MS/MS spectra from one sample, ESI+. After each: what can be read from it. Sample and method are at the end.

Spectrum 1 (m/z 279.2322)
81.0701(100) <C6H9+ (C12H22O2 lost)>
95.0856(75) <C7H11+ (C11H20O2 lost)>
67.0547(62) <C5H7+>
80.9481(58)
149.0235(56)
109.1013(34) <C8H13+ (C10H18O2 lost)>
279.2321(26) <precursor>
82.9451(19)
123.1170(19) <C9H15+ (C9H16O2 lost)>
137.1324(17) <C10H17+ (C8H14O2 lost)>
Call: Composition C18H31O2+; not identified further. Likely class: Fatty Acyls. Observed at 258 s.

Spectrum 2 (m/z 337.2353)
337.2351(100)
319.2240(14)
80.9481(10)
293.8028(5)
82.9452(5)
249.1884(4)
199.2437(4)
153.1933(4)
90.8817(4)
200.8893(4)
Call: No confident match or formula. Observed at 258 s.

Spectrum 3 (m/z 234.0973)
73.0288(100) <C3H5O2+ (C6H11NO4 lost)>
188.0920(39) <C8H14NO4+ (CH2O2 lost)>
217.1074(37)
234.0974(32) <precursor>
101.0598(12) <C5H9O2+ (C4H7NO4 lost)>
173.0812(12) <C8H13O4+ (CH3NO2 lost)>
81.0337(11) <C5H5O+ (C4H11NO5 lost)>
111.0442(11) <C6H7O2+ (C3H9NO4 lost)>
138.0553(11) <C7H8NO2+ (C2H8O4 lost)>
217.0978(9)
Call: Composition C9H16NO6+; not identified further. Observed at 260 s.
Candidates for C9H15NO6 [M+H]+, with the chance of each: 2-[bis(2-formyloxyethyl)amino]ethyl formate, O=COCCN(CCOC=O)CCOC=O, p=17%; 2-[(1-carboxy-2-methylpropyl)amino]butanedioic acid, CC(C)C(NC(CC(=O)O)C(=O)O)C(=O)O, p=4%; 2-[[(1S)-1-carboxyethyl]amino]hexanedioic acid, CC(NC(CCCC(=O)O)C(=O)O)C(=O)O, p=3%; not listed, p=76%

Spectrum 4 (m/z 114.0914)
114.0915(100) <precursor>
72.0811(42) <C4H10N+ (C2H2O lost)>
96.0809(29) <C6H10N+ (H2O lost)>
70.0655(22) <C4H8N+ (C2H4O lost)>
71.0295(12)
86.0602(10) <C4H8NO+ (C2H4 lost)>
55.0548(8) <C4H7+ (C2H5NO lost)>
74.0967(8)
58.0656(6) <C3H8N+ (C3H4O lost)>
79.0545(6) <C6H7+ (H2O + NH3 lost)>
Call: Composition C6H12NO+; not identified further. Observed at 262 s.

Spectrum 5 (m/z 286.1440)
201.0546(100) <C12H9O3+ (C5H11N lost)>
286.1438(70) <precursor>
135.0441(16) <C8H7O2+ (C9H13NO lost)>
202.0580(15)
112.0757(6) <C6H10NO+ (C11H10O2 lost)>
69.0703(4) <C5H9+>
171.0438(4) <C11H7O2+ (C6H13NO lost)>
143.0491(4)
84.0808(3)
Call: Composition C17H20NO3+; not identified further. Likely class: Benzodioxoles. Observed at 265 s.

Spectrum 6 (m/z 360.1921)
150.0551(100) <C8H8NO2+>
164.0708(27) <C9H10NO2+ (C10H16N2O2 lost)>
301.1185(18) <C16H17N2O4+ (C3H9N lost)>
106.0653(12) <C7H8N+>
151.0583(8)
132.0443(6) <C8H6NO+>
319.1296(6)
302.1219(4)
Call: C19H26N3O4+; most likely C19H22N2O4 as [M+NH4]+. No structure assigned. Likely class: Benzene and substituted derivatives. Observed at 280 s.
Candidates for C19H22N2O4 [M+NH4]+, with the chance of each: COC(=O)Nc1ccc(Cc2ccc(NC(=O)OC(C)C)cc2)cc1 (in silico), p=21%; CCCOC(=O)Nc1ccc(Cc2ccc(NC(=O)OC)cc2)cc1, p=5%; not listed, p=74%

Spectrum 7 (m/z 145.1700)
100.1121(100) <C6H14N+ (C2H7N lost)>
121.9662(40)
123.9644(19)
103.9556(13)
101.1156(11)
72.0811(8) <C4H10N+ (C4H11N lost)>
84.9598(7)
99.0441(7)
100.0758(6)
118.9675(6)
Call: C8H21N2+; most likely C8H20N2 as [M+H]+. No structure assigned. Likely class: Organonitrogen compounds. Observed at 282 s.
Candidates for C8H20N2 [M+H]+, with the chance of each: N,N'-diethylbutane-1,4-diamine, CCNCCCCNCC, p=32%; not listed, p=68%

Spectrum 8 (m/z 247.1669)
124.0870(100) <C6H10N3+ (C6H9N3 lost)>
125.0903(11)
109.0648(8)
64.9778(6)
Call: Composition C12H19N6+; not identified further. Observed at 283 s.

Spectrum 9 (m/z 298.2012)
57.0704(100) <C4H9+>
137.0963(29) <C9H13O+ (C7H15NO3 lost)>
95.0856(22) <C7H11+>
109.1013(11) <C8H13+ (C8H15NO4 lost)>
81.0702(10) <C6H9+>
239.2377(9)
89.0598(7)
179.1068(7) <C11H15O2+ (C5H13NO2 lost)>
176.1076(6)
67.0546(6) <C5H7+>
Call: C16H28NO4+; most likely C16H24O4 as [M+NH4]+. No structure assigned. Observed at 284 s.

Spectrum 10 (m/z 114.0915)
114.0914(100) <precursor>
72.0811(38) <C4H10N+ (C2H2O lost)>
70.0655(23) <C4H8N+ (C2H4O lost)>
96.0809(20) <C6H10N+ (H2O lost)>
74.0967(13)
86.0602(8) <C4H8NO+ (C2H4 lost)>
58.0656(7) <C3H8N+ (C3H4O lost)>
71.0294(6)
55.0547(6) <C4H7+ (C2H5NO lost)>
98.0965(4)
Call: C6H12NO+; most likely C6H11NO as [M+H]+. No structure assigned. Observed at 285 s.
Candidates for C6H11NO [M+H]+, with the chance of each: 3-iminohexan-2-one, CCCC(=N)C(C)=O, p=8%; 2-Acetylpyrrolidine, CC(=O)C1CCCN1, p=5%; 5-iminohexan-2-one, CC(=N)CCC(C)=O, p=3%; not listed, p=84%

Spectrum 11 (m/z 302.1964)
57.0704(100) <C4H9+>
253.1436(64) <C14H21O4+ (CH7NO lost)>
225.1489(37) <C13H21O3+ (C2H7NO2 lost)>
167.1066(35) <C10H15O2+ (C5H13NO3 lost)>
267.1586(32) <C15H23O4+ (H2O + NH3 lost)>
90.9768(31)
169.0860(24) <C9H13O3+ (C6H15NO2 lost)>
211.1329(20) <C12H19O3+ (C3H9NO2 lost)>
91.0543(17) <C7H7+>
113.0597(16) <C6H9O2+ (C9H19NO3 lost)>
Call: C15H28NO5+; most likely C15H24O5 as [M+NH4]+. No structure assigned. Observed at 293 s.

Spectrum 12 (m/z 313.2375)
295.2269(100) <C18H31O3+ (H2O lost)>
277.2164(58) <C18H29O2+ (2 H2O lost)>
296.2305(18)
71.0859(14) <C5H11+>
81.0702(12) <C6H9+>
278.2198(12)
95.0857(12) <C7H11+>
109.1012(10) <C8H13+>
57.0704(9) <C4H9+>
149.0598(9) <C9H9O2+ (C9H24O2 lost)>
Call: C18H33O4+; most likely C18H32O4 as [M+H]+. No structure assigned. Observed at 295 s.

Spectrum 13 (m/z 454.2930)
313.2738(100) <C19H37O3+ (C2H8NO4P lost)>
314.2773(23)
57.0704(17) <C4H9+>
71.0858(15) <C5H11+>
85.1013(10) <C6H13+>
95.0856(10) <C7H11+>
83.0857(8) <C6H11+>
109.1012(7) <C8H13+>
81.0700(6) <C6H9+>
97.1012(6) <C7H13+>
Call: LPE 16:0, C21H44NO7P, [M+H]+; lysophosphatidylethanolamine by its class-specific fragments. Branching and the place of the chain on the backbone are not determined. Observed at 296 s.

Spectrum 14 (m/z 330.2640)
295.2269(100) <C18H31O3+ (H2O + NH3 lost)>
277.2162(34) <C18H29O2+ (2 H2O + NH3 lost)>
90.9767(24)
296.2295(18)
149.0597(13) <C9H9O2+ (C9H27NO2 lost)>
93.0699(10) <C7H9+>
95.0854(10) <C7H11+>
71.0859(10) <C5H11+>
67.0546(9) <C5H7+>
109.1013(8) <C8H13+>
Call: C18H36NO4+; most likely C18H32O4 as [M+NH4]+. No structure assigned. Observed at 297 s.
Candidates for C18H32O4 [M+NH4]+, with the chance of each: 10,13-dioxooctadecanoic acid, CCCCCC(=O)CCC(=O)CCCCCCCCC(=O)O, p=32%; CCCCCC1OC1CC1OC1CCCCCCCC(=O)O, p=6%; not listed, p=62%

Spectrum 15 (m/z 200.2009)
200.2010(100) <precursor>
128.1433(63) <C8H18N+ (C4H8O lost)>
131.9742(11)
90.9767(10)
95.0857(6) <C7H11+ (C5H15NO lost)>
119.0857(6)
167.1069(5)
170.1776(5)
183.1015(5)
74.0968(5) <C4H12N+ (C8H14O lost)>
Call: Composition C12H26NO+; not identified further. Observed at 297 s.

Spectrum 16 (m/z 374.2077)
150.0551(100) <C8H8NO2+>
164.0707(37) <C9H10NO2+>
301.1184(23) <C16H17N2O4+ (C4H11N lost)>
106.0652(14) <C7H8N+>
151.0584(8)
132.0445(7) <C8H6NO+>
319.1290(7)
165.0740(4)
302.1220(4)
206.1175(4)
Call: C20H28N3O4+; most likely C20H24N2O4 as [M+NH4]+. No structure assigned. Likely class: Benzene and substituted derivatives. Observed at 298 s.
Candidates for C20H24N2O4 [M+NH4]+, with the chance of each: COC(=O)Nc1ccc(Cc2ccc(NC(=O)OC(C)(C)C)cc2)cc1 (in silico), p=10%; CCCCOC(=O)Nc1ccc(Cc2ccc(NC(=O)OC)cc2)cc1, p=5%; not listed, p=85%

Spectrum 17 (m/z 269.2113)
71.0858(100) <C5H11+ (C11H18O3 lost)>
99.0805(78) <C6H11O+ (C10H18O2 lost)>
135.1168(60) <C10H15+ (C6H14O3 lost)>
251.2007(23) <C16H27O2+ (H2O lost)>
233.1902(19) <C16H25O+ (2 H2O lost)>
153.1276(18) <C10H17O+ (C6H12O2 lost)>
93.0699(16) <C7H9+ (C9H20O3 lost)>
137.0961(16) <C9H13O+ (C7H16O2 lost)>
119.0856(15) <C9H11+ (C7H18O3 lost)>
107.0856(15) <C8H11+ (C8H18O3 lost)>
Call: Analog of FA 18:2;O; mass difference -28.0313, -C2H4. Formula C16H28O3, [M+H]+. Treat the relationship as a lead only. Observed at 302 s.

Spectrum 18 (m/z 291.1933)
291.1931(100) <precursor>
129.0546(51) <C6H9O3+ (C10H19Na lost)>
237.1123(23)
57.0704(12) <C4H9+>
90.9767(11)
73.0287(8) <C3H5O2+>
127.0389(8) <C6H7O3+ (C10H21Na lost)>
101.0599(8) <C5H9O2+ (C11H19NaO lost)>
55.0184(8) <C3H3O+>
209.1170(7)
Call: Composition C16H28NaO3+; not identified further. Another ion of the same compound would help confirm this. Observed at 303 s.

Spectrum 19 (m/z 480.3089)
339.2899(100) <C21H39O3+ (C2H8NO4P lost)>
69.0703(17) <C5H9+>
340.2935(14)
83.0858(13) <C6H11+>
67.0546(9) <C5H7+>
81.0699(8) <C6H9+>
95.0857(8) <C7H11+>
97.1012(7) <C7H13+>
376.7831(7)
109.1013(7) <C8H13+>
Call: [M+H]+ of LPE 18:1, C23H46NO7P (rule-based lipid annotation). Double-bond position and branching are not determined. Observed at 304 s.

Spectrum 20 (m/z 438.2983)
266.2844(100) <C18H36N+ (C3H9O6P lost)>
284.2949(47) <C18H38NO+ (C3H7O5P lost)>
267.2877(19)
438.2982(18) <precursor>
420.2877(16) <C21H43NO5P+ (H2O lost)>
84.0809(14) <C5H10N+>
285.2984(10)
155.0105(9) <C3H8O5P+>
364.2613(5) <C18H39NO4P+ (C3H6O2 lost)>
69.0703(3)
Call: [M+H]+ of LPE O-16:1, C21H44NO6P; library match, given at the level the spectrum supports. Class: ether lysophosphatidylethanolamine. Observed at 309 s.

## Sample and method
Organism or sample type: Homo sapiens
Instrument: Q Exactive
Material: human milk
Accession: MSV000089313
